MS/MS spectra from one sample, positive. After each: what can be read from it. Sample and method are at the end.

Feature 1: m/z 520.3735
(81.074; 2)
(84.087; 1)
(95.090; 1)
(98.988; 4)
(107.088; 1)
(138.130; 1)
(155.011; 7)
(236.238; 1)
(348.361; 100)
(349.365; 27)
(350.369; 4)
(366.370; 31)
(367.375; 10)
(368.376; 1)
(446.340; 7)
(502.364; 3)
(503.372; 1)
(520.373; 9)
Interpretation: Ion formula C27H55NO6P+; adduct and structure open. Class: Glycerophospholipids. Elutes at 8.4 min.
Peaks:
- m/z 348.361 C24H46N+
- m/z 366.370 C24H48NO+
- m/z 446.340 C24H49NO4P+ (loss of C3H6O2)
- m/z 520.373 C27H55NO6P+ (precursor)

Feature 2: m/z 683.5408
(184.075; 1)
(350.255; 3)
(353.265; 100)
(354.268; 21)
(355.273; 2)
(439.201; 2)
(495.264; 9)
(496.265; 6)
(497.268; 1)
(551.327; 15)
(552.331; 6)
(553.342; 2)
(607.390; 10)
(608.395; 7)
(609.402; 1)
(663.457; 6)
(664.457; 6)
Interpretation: Ion formula C38H76NaO8+; adduct and structure open. Elutes at 8.4 min.
Peaks:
- m/z 353.265 C19H38NaO4+

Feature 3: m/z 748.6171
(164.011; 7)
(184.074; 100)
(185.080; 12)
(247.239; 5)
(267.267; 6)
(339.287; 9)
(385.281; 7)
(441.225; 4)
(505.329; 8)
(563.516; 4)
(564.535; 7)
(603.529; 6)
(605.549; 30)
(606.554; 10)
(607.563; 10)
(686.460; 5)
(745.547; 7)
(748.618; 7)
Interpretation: [M+H]+ of PC O-34:0, C42H86NO7P (rule-based lipid annotation). Elutes at 8.8 min.
Peaks:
- m/z 164.011 C4H7NO4P+
- m/z 267.267 C18H35O+
- m/z 339.287 C21H39O3+
- m/z 563.516 C33H72O4P+
- m/z 564.535 C36H70NO3+
- m/z 605.549 C39H73O4+
- m/z 607.563 C39H75O4+
- m/z 748.618 C42H87NO7P+ (precursor)

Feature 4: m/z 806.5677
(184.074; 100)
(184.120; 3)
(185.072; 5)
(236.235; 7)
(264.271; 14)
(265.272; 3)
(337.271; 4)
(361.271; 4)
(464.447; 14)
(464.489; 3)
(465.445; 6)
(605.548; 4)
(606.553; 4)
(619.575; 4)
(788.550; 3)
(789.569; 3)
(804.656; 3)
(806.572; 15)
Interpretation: [M+H]+ of PC 38:6, C46H80NO8P (rule-based lipid annotation). Elutes at 8.8 min.
Peaks:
- m/z 236.235 C16H30N+
- m/z 337.271 C21H37O3+
- m/z 464.447 C30H58NO2+
- m/z 465.445 C34H57+
- m/z 605.548 C39H73O4+

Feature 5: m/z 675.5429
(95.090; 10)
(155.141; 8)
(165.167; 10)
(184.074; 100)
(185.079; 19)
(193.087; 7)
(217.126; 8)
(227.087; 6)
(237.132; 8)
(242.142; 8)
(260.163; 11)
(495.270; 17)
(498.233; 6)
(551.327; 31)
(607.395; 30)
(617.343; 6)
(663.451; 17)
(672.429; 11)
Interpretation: Lipid: SM 32:1;O2 (C37H75N2O6P, [M+H]+). Elutes at 8.9 min.
Peaks:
- m/z 193.087 C11H13O3+
- m/z 260.163 C16H22NO2+

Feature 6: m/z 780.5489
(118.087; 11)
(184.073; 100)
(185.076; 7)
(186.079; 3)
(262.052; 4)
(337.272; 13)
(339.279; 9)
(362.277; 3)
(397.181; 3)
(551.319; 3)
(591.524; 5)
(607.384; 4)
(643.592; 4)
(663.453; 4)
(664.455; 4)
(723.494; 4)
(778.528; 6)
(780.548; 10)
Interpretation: PC 36:5, C44H78NO8P, [M+H]+; phosphatidylcholine by its class-specific fragments. Elutes at 8.9 min.
Peaks:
- m/z 118.087 C5H12NO2+
- m/z 184.073 C5H15NO4P+
- m/z 337.272 C21H37O3+
- m/z 663.453 C42H64O4P+
- m/z 780.548 C44H79NO8P+ (precursor)

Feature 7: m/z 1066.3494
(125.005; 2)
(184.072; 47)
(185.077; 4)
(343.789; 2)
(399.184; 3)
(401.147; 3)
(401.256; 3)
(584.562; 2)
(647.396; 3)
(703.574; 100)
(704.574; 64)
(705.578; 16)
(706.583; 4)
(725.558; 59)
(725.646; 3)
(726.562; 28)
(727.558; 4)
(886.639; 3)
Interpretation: Not annotated. Elutes at 9.1 min.

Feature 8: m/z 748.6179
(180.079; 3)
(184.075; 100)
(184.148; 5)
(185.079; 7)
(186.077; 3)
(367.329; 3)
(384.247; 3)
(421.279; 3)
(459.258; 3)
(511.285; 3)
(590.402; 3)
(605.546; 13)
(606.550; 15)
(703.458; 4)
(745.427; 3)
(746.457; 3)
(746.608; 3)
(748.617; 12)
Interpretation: Level 3: PC O-34:0 | C42H86NO7P | [M+H]+. Elutes at 9.3 min.
Peaks:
- m/z 184.075 C12H10NO+
- m/z 605.546 C39H73O4+
- m/z 748.617 C42H87NO7P+ (precursor)

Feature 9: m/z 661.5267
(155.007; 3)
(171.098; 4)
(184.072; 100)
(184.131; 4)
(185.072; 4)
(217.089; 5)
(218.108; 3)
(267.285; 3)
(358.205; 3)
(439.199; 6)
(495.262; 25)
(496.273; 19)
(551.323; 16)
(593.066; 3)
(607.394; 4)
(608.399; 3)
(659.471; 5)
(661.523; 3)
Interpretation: sphingomyelin; SM 31:1;O2; C36H73N2O6P; [M+H]+. Elutes at 9.4 min.
Peaks:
- m/z 184.072 C5H15NO4P+
- m/z 661.523 C36H74N2O6P+ (precursor)

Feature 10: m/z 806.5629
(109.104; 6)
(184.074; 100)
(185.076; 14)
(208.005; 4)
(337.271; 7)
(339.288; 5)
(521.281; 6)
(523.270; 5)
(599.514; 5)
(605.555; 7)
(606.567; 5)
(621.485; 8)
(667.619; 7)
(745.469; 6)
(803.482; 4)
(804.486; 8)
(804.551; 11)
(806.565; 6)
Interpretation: Lipid: PC 38:6 (C46H80NO8P, [M+H]+). Sum composition; the individual chains are not resolved. Elutes at 9.4 min.
Peaks:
- m/z 337.271 C21H37O3+
- m/z 339.288 C21H39O3+
- m/z 806.565 C46H81NO8P+ (precursor)

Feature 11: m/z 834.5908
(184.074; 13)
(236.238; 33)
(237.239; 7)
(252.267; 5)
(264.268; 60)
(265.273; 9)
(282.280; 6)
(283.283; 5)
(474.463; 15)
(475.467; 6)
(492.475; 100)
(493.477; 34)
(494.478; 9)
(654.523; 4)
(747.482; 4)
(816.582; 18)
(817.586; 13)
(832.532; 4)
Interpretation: Ion C44H84NO13+, likely [M+H]+ of C44H83NO13; structure open. Elutes at 9.6 min.
Peaks:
- m/z 236.238 C16H30N+
- m/z 252.267 C17H34N+
- m/z 264.268 C18H34N+
- m/z 282.280 C18H36NO+
- m/z 474.463 C32H60NO+
- m/z 492.475 C32H62NO2+
- m/z 816.582 C44H82NO12+ (loss of H2O)

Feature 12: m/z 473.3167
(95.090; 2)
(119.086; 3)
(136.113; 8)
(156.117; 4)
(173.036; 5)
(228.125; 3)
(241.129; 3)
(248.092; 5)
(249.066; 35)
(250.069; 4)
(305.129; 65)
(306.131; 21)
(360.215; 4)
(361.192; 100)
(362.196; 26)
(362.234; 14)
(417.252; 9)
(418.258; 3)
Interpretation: Ion C29H46O3P+, likely [M+H]+ of C29H45O3P; structure open. Class: Benzene and substituted derivatives. Elutes at 9.8 min.
Possible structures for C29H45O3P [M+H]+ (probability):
- CC(C)(C)c1ccc(OP(C)(=O)Oc2ccc(C(C)(C)C)cc2C(C)(C)C)c(C(C)(C)C)c1 0.25
- bis(2,4-ditert-butylphenyl) methyl phosphite, COP(Oc1ccc(C(C)(C)C)cc1C(C)(C)C)Oc1ccc(C(C)(C)C)cc1C(C)(C)C 0.14
- Cc1cc(C(C)(C)C)c(OP(O)Oc2ccc(C(C)(C)C)cc2C(C)(C)C)c(C(C)(C)C)c1 0.11
- something else 0.50
Peaks:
- m/z 173.036 C7H10O3P+
- m/z 249.066 C13H14O3P+
- m/z 305.129 C17H22O3P+
- m/z 361.192 C21H30O3P+
- m/z 417.252 C25H38O3P+ (loss of C4H8)

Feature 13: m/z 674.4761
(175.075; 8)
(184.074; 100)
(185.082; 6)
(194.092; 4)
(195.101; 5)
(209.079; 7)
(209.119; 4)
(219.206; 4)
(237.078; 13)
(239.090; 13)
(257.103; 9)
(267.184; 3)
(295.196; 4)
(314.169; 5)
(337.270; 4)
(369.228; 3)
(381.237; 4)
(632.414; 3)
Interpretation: phosphatidylcholine; PC 28:2; C36H68NO8P; [M+H]+. Elutes at 10.0 min.
Peaks:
- m/z 175.075 C11H11O2+
- m/z 195.101 C11H15O3+
- m/z 209.079 C11H13O4+
- m/z 239.090 C12H15O5+
- m/z 381.237 C18H38O6P+

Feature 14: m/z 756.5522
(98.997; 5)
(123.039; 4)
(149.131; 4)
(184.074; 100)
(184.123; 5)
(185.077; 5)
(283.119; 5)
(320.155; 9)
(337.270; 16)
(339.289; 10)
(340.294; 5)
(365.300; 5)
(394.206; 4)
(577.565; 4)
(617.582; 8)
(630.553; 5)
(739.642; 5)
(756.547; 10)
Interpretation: Lipid: PC 34:3 (C42H78NO8P, [M+H]+). Elutes at 10.1 min.
Peaks:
- m/z 339.289 C21H39O3+
- m/z 756.547 C42H79NO8P+ (precursor)

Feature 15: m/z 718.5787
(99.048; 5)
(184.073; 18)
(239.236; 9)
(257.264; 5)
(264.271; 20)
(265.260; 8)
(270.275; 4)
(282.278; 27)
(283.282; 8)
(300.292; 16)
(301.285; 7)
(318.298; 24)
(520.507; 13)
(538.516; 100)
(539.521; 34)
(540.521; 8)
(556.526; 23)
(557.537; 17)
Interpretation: Ion C40H80NO9+, likely [M+H]+ of C40H79NO9; structure open. Class: Fatty Acyls. Elutes at 10.5 min.
Peaks:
- m/z 239.236 C16H31O+
- m/z 282.278 C18H36NO+
- m/z 318.298 C18H40NO3+
- m/z 520.507 C34H66NO2+
- m/z 538.516 C34H68NO3+
- m/z 556.526 C34H70NO4+

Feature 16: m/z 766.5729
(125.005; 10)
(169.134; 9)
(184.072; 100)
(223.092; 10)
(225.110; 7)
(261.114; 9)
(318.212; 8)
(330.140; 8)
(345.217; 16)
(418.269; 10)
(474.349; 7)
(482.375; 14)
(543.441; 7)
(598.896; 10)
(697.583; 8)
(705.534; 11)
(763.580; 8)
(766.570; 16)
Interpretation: Ion formula C44H81NO7P+; adduct and structure open. Class: Glycerophospholipids. Elutes at 10.5 min.
Peaks:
- m/z 184.072 C5H15NO4P+
- m/z 225.110 C12H17O4+
- m/z 345.217 C18H34O4P+
- m/z 418.269 C21H41NO5P+
- m/z 482.375 C28H53NO3P+
- m/z 543.441 C35H59O4+
- m/z 766.570 C44H81NO7P+ (precursor)

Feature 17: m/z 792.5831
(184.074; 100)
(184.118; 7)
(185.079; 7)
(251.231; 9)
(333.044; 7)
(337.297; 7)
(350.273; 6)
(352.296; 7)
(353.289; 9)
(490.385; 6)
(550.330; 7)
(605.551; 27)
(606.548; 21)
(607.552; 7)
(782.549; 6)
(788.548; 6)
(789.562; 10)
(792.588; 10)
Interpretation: [M+H]+ of PC O-38:6, C46H82NO7P (rule-based lipid annotation). Elutes at 10.6 min.
Peaks:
- m/z 550.330 C30H49NO6P+
- m/z 792.588 C46H83NO7P+ (precursor)

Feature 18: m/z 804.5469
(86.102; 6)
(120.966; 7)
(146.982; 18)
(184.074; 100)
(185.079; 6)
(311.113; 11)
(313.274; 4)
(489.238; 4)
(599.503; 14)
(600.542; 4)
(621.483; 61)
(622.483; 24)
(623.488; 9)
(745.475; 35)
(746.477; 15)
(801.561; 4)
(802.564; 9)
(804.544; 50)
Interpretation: Ion formula C44H80NNaO8P+; adduct and structure open. Elutes at 10.7 min.
Peaks:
- m/z 146.982 C2H5NaO4P+
- m/z 489.238 C25H39NaO6P+
- m/z 745.475 C41H71NaO8P+ (loss of C3H9N)
- m/z 804.544 C44H80NNaO8P+ (precursor)

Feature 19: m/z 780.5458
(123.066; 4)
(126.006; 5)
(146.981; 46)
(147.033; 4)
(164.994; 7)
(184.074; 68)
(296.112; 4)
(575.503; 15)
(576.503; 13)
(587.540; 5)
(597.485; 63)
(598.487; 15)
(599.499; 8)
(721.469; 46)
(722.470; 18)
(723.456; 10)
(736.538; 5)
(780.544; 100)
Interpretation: Ion formula C42H80NNaO8P+; adduct and structure open. Class: Glycerophospholipids. Elutes at 11.6 min.
Peaks:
- m/z 146.981 C2H5NaO4P+
- m/z 780.544 C42H80NNaO8P+ (precursor)

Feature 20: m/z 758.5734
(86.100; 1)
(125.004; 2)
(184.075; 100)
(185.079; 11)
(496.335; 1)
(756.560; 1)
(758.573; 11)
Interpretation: [M+H]+ of PC 34:2, C42H80NO8P. Elutes at 11.9 min.
Peaks:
- m/z 184.075 C12H10NO+
- m/z 758.573 C42H81NO8P+ (precursor)

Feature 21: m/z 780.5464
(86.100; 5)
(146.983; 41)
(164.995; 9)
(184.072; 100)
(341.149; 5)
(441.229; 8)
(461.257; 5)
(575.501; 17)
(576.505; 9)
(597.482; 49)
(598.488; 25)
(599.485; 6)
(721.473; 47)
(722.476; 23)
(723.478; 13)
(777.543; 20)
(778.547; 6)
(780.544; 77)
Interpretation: Ion formula C42H80NNaO8P+; adduct and structure open. Class: Glycerophospholipids. Elutes at 12.1 min.
Peaks:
- m/z 146.983 C4H4O4P+
- m/z 598.488 C33H70NNaO4P+
- m/z 721.473 C39H71NaO8P+ (loss of C3H9N)
- m/z 780.544 C42H80NNaO8P+ (precursor)

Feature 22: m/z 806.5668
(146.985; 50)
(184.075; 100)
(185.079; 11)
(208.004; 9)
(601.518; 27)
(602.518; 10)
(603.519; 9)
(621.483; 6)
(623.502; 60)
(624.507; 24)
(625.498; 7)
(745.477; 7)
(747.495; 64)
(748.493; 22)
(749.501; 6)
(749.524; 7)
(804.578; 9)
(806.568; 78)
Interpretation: Ion formula C44H82NNaO8P+; adduct and structure open. Elutes at 13.2 min.
Peaks:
- m/z 146.985 C4H4O4P+
- m/z 184.075 C12H10NO+
- m/z 747.495 C41H73NaO8P+ (loss of C3H9N)
- m/z 748.493 C40H72NNaO8P+ (loss of C4H10)
- m/z 806.568 C44H82NNaO8P+ (precursor)

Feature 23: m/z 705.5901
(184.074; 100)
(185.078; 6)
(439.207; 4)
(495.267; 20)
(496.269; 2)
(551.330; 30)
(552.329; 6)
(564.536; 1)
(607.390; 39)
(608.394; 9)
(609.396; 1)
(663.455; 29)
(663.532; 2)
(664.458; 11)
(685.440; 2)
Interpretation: SM 34:0;O2, C39H81N2O6P, [M+H]+; sphingomyelin by its class-specific fragments. Elutes at 13.2 min.

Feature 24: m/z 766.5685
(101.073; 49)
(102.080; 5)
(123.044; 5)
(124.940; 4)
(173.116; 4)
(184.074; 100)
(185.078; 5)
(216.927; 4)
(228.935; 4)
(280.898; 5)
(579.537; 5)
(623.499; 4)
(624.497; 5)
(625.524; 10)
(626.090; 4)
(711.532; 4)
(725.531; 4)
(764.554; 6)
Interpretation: Lipid: PC O-36:5 (C44H80NO7P, [M+H]+). Elutes at 13.3 min.
Peaks:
- m/z 123.044 C7H7O2+
- m/z 624.497 C33H71NO7P+

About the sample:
Organism: Homo sapiens
Instrument: maXis
Preparation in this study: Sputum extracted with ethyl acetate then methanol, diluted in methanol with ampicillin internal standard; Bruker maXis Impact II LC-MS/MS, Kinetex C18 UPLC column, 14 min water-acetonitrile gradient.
Extract: ethyl acetate and methanol
Clinical group: cystic fibrosis
Material: sputum
Method: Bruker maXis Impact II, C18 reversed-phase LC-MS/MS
Project: Longitudinal CF Sputum Samples
Keywords: Cystic Fibrosis
